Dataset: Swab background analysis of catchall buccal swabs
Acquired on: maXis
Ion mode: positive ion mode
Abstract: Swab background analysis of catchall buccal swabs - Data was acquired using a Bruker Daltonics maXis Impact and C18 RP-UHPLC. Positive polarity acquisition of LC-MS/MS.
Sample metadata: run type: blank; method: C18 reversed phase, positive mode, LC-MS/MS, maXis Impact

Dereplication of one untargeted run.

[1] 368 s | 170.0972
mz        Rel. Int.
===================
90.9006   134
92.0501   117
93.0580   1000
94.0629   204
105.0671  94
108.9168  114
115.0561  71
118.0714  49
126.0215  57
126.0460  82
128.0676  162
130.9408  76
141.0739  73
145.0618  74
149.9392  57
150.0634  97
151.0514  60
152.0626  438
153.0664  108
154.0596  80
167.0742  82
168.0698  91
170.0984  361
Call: Composition C12H12N+; not identified further. Estimated probability 0.92.
Peak assignments: 92.0501: C6H6N+ (loss of C6H6) | 115.0561: C9H7+ (loss of C3H5N) | 170.0984: C12H12N+ (precursor)

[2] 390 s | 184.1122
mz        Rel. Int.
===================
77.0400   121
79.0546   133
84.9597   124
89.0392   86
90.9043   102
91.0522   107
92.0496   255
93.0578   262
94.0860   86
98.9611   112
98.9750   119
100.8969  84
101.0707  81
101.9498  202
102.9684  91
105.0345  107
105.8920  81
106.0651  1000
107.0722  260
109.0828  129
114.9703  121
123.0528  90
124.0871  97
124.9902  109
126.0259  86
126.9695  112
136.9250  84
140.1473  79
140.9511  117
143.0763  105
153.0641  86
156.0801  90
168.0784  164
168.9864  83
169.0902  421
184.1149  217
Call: C13H14N+; most likely C13H13N as [M+H]+. No structure assigned. Estimated probability 0.98.
Peak assignments: 77.0400: C6H5+ (loss of C7H9N) | 79.0546: C6H7+ (loss of C7H7N) | 89.0392: C7H5+ (loss of C6H9N) | 92.0496: C6H6N+ (loss of C7H8) | 106.0651: C7H8N+ (loss of C6H6) | 156.0801: C11H10N+ (loss of C2H4)
Possible structures for C13H13N [M+H]+ (probability): 3-Methyl-N-phenylaniline, Cc1cccc(Nc2ccccc2)c1 34% | 4-methyl-N-phenylaniline, Cc1ccc(Nc2ccccc2)cc1 6% | 4-benzyl-1H-azepine, C1=CNC=CC(Cc2ccccc2)=C1 3% | something else 57%

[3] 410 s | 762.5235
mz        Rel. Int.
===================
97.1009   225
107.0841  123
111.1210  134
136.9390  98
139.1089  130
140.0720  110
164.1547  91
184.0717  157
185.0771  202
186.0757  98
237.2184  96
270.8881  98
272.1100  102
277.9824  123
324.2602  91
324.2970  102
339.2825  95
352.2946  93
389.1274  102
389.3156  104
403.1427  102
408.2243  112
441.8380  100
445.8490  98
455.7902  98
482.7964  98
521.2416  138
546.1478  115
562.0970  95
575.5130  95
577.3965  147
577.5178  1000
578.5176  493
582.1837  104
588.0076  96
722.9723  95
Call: Lipid: PS 34:1 (C40H76NO10P, [M+H]+).
Peak assignments: 97.1009: C7H13+ | 107.0841: C8H11+ | 140.0720: C7H10NO2+ | 186.0757: C8H12NO4+ | 352.2946: C18H43NO3P+ | 389.3156: C22H46O3P+ | 578.5176: C36H68NO4+ (loss of C4H9O6P)

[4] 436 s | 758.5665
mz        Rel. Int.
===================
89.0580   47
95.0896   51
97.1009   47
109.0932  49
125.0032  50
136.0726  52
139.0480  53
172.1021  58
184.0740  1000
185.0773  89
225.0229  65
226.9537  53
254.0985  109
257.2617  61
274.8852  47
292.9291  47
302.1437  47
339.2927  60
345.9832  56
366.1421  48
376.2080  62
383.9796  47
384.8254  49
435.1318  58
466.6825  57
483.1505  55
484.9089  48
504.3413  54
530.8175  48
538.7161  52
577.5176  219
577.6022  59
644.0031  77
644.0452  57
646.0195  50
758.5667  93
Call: Lipid: PC 34:2 (C42H80NO8P, [M+H]+).
Peak assignments: 97.1009: C7H13+ | 504.3413: C26H51NO6P+ | 758.5667: C42H81NO8P+ (precursor)

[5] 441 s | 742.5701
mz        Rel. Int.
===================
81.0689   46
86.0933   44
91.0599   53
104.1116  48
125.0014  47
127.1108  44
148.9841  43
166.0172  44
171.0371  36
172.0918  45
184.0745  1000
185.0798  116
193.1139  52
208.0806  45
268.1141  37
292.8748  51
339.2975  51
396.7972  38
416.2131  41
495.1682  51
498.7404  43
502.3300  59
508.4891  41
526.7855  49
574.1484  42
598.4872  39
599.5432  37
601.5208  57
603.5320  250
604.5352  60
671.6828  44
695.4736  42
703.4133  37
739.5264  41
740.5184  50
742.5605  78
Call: Lipid: PC O-34:3 (C42H80NO7P, [M+H]+).
Peak assignments: 81.0689: C6H9+ | 125.0014: C2H6O4P+ | 127.1108: C8H15O+ | 502.3300: C26H49NO6P+ | 601.5208: C39H69O4+ (loss of C3H12NO3P)

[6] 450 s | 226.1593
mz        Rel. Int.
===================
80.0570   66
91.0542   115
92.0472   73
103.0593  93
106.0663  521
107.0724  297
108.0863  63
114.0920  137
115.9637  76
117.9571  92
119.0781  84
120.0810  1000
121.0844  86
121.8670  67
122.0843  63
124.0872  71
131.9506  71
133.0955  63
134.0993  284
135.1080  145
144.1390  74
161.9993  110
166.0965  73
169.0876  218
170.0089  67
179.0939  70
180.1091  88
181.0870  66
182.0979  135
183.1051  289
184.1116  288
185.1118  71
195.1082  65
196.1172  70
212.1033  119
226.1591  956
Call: Composition C16H20N+; not identified further. Estimated probability 0.97.
Peak assignments: 91.0542: C7H7+ (loss of C9H13N) | 106.0663: C7H8N+ (loss of C9H12) | 120.0810: C8H10N+ (loss of C8H10) | 182.0979: C13H12N+ (loss of C3H8) | 184.1116: C13H14N+ (loss of C3H6) | 226.1591: C16H20N+ (precursor)

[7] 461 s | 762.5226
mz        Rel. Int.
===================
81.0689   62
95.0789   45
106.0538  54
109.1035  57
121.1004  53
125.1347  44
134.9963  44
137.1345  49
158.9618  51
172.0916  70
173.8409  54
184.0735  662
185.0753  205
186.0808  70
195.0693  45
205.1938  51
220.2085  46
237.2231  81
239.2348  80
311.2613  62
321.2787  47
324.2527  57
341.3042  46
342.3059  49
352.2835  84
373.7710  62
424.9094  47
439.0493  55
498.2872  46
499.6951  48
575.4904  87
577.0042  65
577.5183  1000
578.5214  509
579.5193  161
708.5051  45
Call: phosphatidylserine; PS 34:1; C40H76NO10P; [M+H]+.
Peak assignments: 81.0689: C6H9+ | 121.1004: C9H13+ | 137.1345: C10H17+ | 205.1938: C15H25+ | 220.2085: C15H26N+ | 237.2231: C16H29O+ | 239.2348: C16H31O+ | 321.2787: C21H37O2+ | 324.2527: C19H34NO3+ | 341.3042: C21H41O3+ | 352.2835: C21H38NO3+ | 498.2872: C22H45NO9P+

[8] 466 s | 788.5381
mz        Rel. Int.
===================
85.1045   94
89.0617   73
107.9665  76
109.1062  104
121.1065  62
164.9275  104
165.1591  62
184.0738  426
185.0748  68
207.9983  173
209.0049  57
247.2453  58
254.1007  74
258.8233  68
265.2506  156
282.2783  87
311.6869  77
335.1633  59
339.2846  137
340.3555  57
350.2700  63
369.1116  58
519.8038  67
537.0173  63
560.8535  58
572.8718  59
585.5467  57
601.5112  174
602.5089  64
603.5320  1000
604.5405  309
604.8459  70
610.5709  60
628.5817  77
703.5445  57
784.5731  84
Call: phosphatidylserine; PS 36:2; C42H78NO10P; [M+H]+.
Peak assignments: 209.0049: C2H10O9P+ | 247.2453: C18H31+ | 254.1007: C12H16NO5+ | 265.2506: C18H33O+ | 282.2783: C18H36NO+ | 340.3555: C22H46NO+ | 350.2700: C21H36NO3+ | 604.5405: C35H75NO4P+ (loss of C7H4O6)

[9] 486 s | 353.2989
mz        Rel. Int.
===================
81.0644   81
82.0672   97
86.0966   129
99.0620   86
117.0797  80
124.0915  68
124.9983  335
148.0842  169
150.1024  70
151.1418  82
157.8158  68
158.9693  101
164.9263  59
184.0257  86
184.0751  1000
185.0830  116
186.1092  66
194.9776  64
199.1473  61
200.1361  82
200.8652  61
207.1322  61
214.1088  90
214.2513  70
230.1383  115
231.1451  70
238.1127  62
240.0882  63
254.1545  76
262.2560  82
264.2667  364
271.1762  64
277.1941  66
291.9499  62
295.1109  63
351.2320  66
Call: No annotation.

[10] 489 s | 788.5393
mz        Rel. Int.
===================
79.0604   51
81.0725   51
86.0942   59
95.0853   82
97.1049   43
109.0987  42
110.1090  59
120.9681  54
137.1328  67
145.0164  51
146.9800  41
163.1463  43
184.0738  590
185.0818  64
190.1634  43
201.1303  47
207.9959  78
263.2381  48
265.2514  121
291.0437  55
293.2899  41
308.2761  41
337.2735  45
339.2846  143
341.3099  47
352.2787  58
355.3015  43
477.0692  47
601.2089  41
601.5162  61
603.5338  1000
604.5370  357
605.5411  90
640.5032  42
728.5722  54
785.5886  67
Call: C42H79NO10P+; most likely C42H78NO10P as [M+H]+. No structure assigned. Estimated probability 0.94.
Peak assignments: 95.0853: C7H11+ | 120.9681: C2H2O4P+ | 137.1328: C10H17+ | 185.0818: C9H13O4+ | 263.2381: C18H31O+ | 265.2514: C18H33O+ | 337.2735: C21H37O3+ | 355.3015: C25H39O+

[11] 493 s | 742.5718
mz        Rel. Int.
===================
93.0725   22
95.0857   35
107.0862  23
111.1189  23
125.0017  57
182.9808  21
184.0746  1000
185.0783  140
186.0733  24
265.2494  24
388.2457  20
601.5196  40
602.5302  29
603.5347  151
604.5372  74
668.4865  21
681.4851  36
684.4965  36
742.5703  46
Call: ether phosphatidylcholine; PC O-34:3; C42H80NO7P; [M+H]+.
Peak assignments: 125.0017: C2H6O4P+ | 601.5196: C39H69O4+ (loss of C3H12NO3P) | 603.5347: C39H71O4+ (loss of C3H10NO3P) | 742.5703: C42H81NO7P+ (precursor)

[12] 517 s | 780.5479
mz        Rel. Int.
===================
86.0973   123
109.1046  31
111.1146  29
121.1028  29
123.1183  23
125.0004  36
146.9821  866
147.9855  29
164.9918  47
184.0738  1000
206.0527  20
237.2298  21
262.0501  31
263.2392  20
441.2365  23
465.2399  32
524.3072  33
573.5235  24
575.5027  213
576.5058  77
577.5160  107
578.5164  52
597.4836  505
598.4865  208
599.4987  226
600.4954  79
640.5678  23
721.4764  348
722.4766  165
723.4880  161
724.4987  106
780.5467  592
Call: Level 4: C42H80NO8P | [M+Na]+.
Peak assignments: 86.0973: C5H12N+ | 146.9821: C2H5NaO4P+ | 164.9918: C2H7NaO5P+ | 721.4764: C39H71NaO8P+ (loss of C3H9N) | 722.4766: C38H70NNaO8P+ (loss of C4H10) | 723.4880: C39H73NaO8P+ (loss of C3H7N)

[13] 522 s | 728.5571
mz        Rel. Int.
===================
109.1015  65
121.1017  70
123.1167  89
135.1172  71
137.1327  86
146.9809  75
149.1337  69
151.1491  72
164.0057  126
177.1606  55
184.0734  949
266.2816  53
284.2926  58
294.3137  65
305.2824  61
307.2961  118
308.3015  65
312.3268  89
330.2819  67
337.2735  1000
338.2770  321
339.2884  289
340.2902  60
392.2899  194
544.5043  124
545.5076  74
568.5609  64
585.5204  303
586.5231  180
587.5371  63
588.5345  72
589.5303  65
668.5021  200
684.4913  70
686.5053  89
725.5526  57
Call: Composition C41H79NO7P+; not identified further. Estimated probability 1.00.
Peak assignments: 109.1015: C8H13+ | 121.1017: C9H13+ | 123.1167: C9H15+ | 135.1172: C10H15+ | 137.1327: C10H17+ | 149.1337: C11H17+ | 151.1491: C11H19+ | 184.0734: C5H15NO4P+ | 266.2816: C18H36N+ | 284.2926: C18H38NO+ | 294.3137: C20H40N+ | 305.2824: C21H37O+ | 312.3268: C20H42NO+ | 330.2819: C22H36NO+ | 337.2735: C21H37O3+ | 339.2884: C21H39O3+ | 392.2899: C20H43NO4P+ | 586.5231: C38H68NO3+ (loss of C3H11O4P) | 587.5371: C39H71O3+ (loss of C2H8NO4P) | 589.5303: C35H74O4P+ (loss of C6H5NO3) | 668.5021: C38H71NO6P+ (loss of C3H8O) | 684.4913: C38H71NO7P+ (loss of C3H8) | 686.5053: C38H73NO7P+ (loss of C3H6)

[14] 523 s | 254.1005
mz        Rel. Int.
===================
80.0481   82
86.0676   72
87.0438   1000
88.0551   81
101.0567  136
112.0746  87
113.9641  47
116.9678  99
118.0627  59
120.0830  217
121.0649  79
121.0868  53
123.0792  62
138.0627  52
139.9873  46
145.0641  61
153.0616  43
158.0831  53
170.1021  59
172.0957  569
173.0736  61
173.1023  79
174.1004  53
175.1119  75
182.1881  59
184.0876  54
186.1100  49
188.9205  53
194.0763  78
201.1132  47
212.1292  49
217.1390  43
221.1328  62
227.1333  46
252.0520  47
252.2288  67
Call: Not annotated.

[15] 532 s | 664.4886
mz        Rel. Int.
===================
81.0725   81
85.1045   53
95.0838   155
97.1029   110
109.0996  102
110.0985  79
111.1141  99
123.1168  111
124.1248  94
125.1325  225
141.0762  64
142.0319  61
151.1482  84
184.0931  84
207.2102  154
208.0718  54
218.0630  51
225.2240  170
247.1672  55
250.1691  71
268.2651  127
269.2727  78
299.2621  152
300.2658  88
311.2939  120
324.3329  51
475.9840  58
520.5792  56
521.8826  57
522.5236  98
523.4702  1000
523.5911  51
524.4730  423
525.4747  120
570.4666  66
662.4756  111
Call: PE 30:0, C35H70NO8P, [M+H]+; phosphatidylethanolamine by its class-specific fragments.
Peak assignments: 95.0838: C7H11+ | 97.1029: C7H13+ | 109.0996: C8H13+ | 123.1168: C9H15+ | 125.1325: C9H17+ | 151.1482: C11H19+ | 207.2102: C15H27+ | 208.0718: C7H15NO4P+ | 225.2240: C15H29O+ | 247.1672: C16H23O2+ | 268.2651: C17H34NO+ | 311.2939: C20H39O2+ | 522.5236: C34H68NO2+ (loss of CH3O6P) | 523.4702: C33H63O4+ (loss of C2H8NO4P) | 570.4666: C33H65NO4P+ (loss of C2H6O4)

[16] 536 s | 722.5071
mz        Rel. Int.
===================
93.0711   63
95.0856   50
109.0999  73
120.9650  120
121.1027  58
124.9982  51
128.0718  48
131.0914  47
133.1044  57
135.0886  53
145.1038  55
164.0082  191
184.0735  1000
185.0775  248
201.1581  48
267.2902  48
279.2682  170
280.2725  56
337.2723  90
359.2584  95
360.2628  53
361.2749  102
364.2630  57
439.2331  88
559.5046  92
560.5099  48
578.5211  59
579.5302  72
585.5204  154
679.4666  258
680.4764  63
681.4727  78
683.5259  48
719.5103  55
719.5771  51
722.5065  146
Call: Composition C39H74NNaO7P+; not identified further. Class: Glycerophospholipids. This ion alone may not settle the call. Estimated probability 0.94.
Peak assignments: 93.0711: C7H9+ | 95.0856: C7H11+ | 121.1027: C9H13+ | 128.0718: C6H10NO2+ | 164.0082: C2H8NNaO4P+ | 679.4666: C37H69NaO7P+ (loss of C2H5N) | 722.5065: C39H74NNaO7P+ (precursor)

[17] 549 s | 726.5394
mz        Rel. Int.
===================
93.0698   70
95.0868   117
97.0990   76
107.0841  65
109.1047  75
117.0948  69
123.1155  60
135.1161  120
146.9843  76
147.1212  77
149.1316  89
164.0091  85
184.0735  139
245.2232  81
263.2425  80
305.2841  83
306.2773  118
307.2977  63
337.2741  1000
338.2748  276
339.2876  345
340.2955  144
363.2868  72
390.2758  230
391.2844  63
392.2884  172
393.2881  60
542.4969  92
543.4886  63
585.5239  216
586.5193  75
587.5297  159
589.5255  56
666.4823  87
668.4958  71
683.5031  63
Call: Composition C41H77NO7P+; not identified further. Estimated probability 0.98.
Peak assignments: 93.0698: C7H9+ | 95.0868: C7H11+ | 107.0841: C8H11+ | 123.1155: C9H15+ | 135.1161: C10H15+ | 146.9843: C4H4O4P+ | 149.1316: C11H17+ | 164.0091: C4H7NO4P+ | 184.0735: C5H15NO4P+ | 305.2841: C21H37O+ | 306.2773: C20H36NO+ | 307.2977: C21H39O+ | 337.2741: C21H37O3+ | 339.2876: C21H39O3+ | 363.2868: C23H39O3+ | 391.2844: C24H39O4+ | 392.2884: C20H43NO4P+ | 542.4969: C36H64NO2+ (loss of C5H13O5P) | 585.5239: C39H69O3+ (loss of C2H8NO4P) | 586.5193: C38H68NO3+ (loss of C3H9O4P) | 589.5255: C38H69O4+ (loss of C3H8NO3P) | 666.4823: C38H69NO6P+ (loss of C3H8O) | 668.4958: C38H71NO6P+ (loss of C3H6O) | 683.5031: C39H72O7P+ (loss of C2H5N)

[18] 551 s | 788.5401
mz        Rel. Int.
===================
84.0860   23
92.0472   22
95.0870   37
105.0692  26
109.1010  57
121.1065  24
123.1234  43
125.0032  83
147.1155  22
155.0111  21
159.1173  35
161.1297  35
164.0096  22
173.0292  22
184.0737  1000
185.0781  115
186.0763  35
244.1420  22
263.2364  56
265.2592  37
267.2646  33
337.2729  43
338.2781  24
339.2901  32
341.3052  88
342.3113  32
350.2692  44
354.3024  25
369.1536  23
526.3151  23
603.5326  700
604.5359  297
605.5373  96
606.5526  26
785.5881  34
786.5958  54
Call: Fragments are those of a phosphatidylserine. Mass fits PS 36:2, C42H78NO10P, as [M+H]+.
Peak assignments: 109.1010: C8H13+ | 263.2364: C18H31O+ | 337.2729: C21H37O3+ | 341.3052: C21H41O3+ | 350.2692: C21H36NO3+
